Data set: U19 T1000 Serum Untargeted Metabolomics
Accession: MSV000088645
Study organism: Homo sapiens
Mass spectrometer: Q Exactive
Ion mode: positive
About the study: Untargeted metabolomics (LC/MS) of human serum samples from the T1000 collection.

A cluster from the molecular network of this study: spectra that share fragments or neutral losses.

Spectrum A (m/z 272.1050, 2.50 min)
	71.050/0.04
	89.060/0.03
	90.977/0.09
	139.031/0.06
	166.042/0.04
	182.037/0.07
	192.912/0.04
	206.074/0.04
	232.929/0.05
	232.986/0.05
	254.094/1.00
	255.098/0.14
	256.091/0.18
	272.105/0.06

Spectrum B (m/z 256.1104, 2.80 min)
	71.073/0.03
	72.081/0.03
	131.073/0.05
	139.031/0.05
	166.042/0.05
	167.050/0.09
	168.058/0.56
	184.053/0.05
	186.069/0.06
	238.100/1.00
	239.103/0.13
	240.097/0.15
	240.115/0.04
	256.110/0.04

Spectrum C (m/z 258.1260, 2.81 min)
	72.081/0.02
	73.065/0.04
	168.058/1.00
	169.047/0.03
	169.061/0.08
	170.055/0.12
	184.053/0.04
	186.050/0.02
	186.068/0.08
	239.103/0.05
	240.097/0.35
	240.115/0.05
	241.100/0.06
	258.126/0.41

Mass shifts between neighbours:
B to A: +15.995, +O
B to C: +2.016, +H2

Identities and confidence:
B: Formula C13H18ClNO2, ion [M+H]+. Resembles Radafaxine (CC1NC(C)(C)COC1(O)c1cccc(Cl)c1) but not peak for peak; possibly an isomer. Could also be hydroxybupropion (CC(NC(C)(C)CO)C(=O)c1cccc(Cl)c1).
A: Main product ions: 254.094 C13H17ClNO2+, 182.037 C9H9ClNO+, 139.031 C8H8Cl+, 71.050 C4H7O+. C13H19ClNO3+; most likely C13H18ClNO3 as [M+H]+. No structure assigned.
C: Main product ions: 240.115 C13H19ClNO+, 186.068 C9H13ClNO+, 168.058 C9H11ClN+. C13H21ClNO2+; most likely C13H20ClNO2 as [M+H]+. No structure assigned.
